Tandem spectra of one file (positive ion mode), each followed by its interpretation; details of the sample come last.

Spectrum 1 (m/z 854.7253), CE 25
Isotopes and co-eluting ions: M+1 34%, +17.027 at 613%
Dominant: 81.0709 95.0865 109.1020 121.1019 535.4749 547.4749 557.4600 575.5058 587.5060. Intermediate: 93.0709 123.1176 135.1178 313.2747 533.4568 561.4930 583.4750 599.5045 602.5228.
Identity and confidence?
[M+NH4]+ of TG 51:6, C54H92O6 (rule-based lipid annotation). tR 948 s.
Peaks: 81.0709: C6H9+; 93.0709: C7H9+; 95.0865: C7H11+; 109.1020: C8H13+; 121.1019: C9H13+; 123.1176: C9H15+; 135.1178: C10H15+; 535.4749: C34H63O4+; 547.4749: C35H63O4+; 557.4600: C36H61O4+; 561.4930: C36H65O4+; 583.4750: C38H63O4+; 587.5060: C38H67O4+

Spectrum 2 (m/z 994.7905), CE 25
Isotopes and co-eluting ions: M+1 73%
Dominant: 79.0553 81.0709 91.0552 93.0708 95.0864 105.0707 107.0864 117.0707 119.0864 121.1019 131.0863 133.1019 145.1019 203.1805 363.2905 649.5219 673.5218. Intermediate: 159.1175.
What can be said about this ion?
Composition C65H104NO6+; not identified further. Class: Glycerolipids. Estimated probability 1.00. tR 947 s.
Peaks: 79.0553: C6H7+; 81.0709: C6H9+; 91.0552: C7H7+; 93.0708: C7H9+; 95.0864: C7H11+; 105.0707: C8H9+; 107.0864: C8H11+; 117.0707: C9H9+; 119.0864: C9H11+; 121.1019: C9H13+; 131.0863: C10H11+; 133.1019: C10H13+; 145.1019: C11H13+; 159.1175: C12H15+; 203.1805: C15H23+; 649.5219: C43H69O4+

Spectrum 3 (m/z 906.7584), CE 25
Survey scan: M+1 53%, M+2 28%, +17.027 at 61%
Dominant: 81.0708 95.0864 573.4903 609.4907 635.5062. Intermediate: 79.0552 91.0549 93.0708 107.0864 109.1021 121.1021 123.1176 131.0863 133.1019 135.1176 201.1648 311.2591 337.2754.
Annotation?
Level 3: TG 55:8 | C58H96O6 | [M+NH4]+. Only the total of carbons and double bonds is known. tR 947 s.
Peaks: 79.0552: C6H7+; 81.0708: C6H9+; 91.0549: C7H7+; 93.0708: C7H9+; 95.0864: C7H11+; 107.0864: C8H11+; 109.1021: C8H13+; 121.1021: C9H13+; 123.1176: C9H15+; 131.0863: C10H11+; 133.1019: C10H13+; 135.1176: C10H15+; 201.1648: C15H21+; 337.2754: C21H37O3+; 573.4903: C37H65O4+; 609.4907: C40H65O4+; 635.5062: C42H67O4+

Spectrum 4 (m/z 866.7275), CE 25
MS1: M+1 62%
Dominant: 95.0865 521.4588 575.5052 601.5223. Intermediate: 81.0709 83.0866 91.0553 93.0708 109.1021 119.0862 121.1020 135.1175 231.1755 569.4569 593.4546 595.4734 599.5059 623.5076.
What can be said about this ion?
Level 3: TG 52:7 | C55H92O6 | [M+NH4]+. tR 946 s.
Peaks: 81.0709: C6H9+; 83.0866: C6H11+; 91.0553: C7H7+; 93.0708: C7H9+; 95.0865: C7H11+; 109.1021: C8H13+; 119.0862: C9H11+; 121.1020: C9H13+; 135.1175: C10H15+; 231.1755: C16H23O+; 521.4588: C33H61O4+; 601.5223: C39H69O4+; 623.5076: C41H67O4+

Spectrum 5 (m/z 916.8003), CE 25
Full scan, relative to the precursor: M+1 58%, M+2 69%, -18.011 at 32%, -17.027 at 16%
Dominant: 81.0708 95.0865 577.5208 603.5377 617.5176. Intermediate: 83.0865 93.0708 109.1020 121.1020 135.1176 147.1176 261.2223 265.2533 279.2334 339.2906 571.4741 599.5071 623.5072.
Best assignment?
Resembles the [M+NH4]+ spectrum of TG 54:4 (m/z 900.8015); the precursor differs by +O. Likely C57H102O7, observed as [M+NH4]+. Treat the relationship as a lead only. tR 947 s.
Peaks: 93.0708: C7H9+; 95.0865: C7H11+; 109.1020: C8H13+; 121.1020: C9H13+; 135.1176: C10H15+; 147.1176: C11H15+; 279.2334: C18H31O2+; 599.5071: C39H67O4+; 603.5377: C39H71O4+; 617.5176: C39H69O5+

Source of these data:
Mass spectrometer: Thermo Q Exactive Plus Orbitrap
Run type: pooled QC
Method: positive mode, reversed phase C18
Sample metadata: material: Liver; chromatography: Reversed phase; ACQUITY UPLC CSH C18 (100 x 2.1mm,1.7um)
Data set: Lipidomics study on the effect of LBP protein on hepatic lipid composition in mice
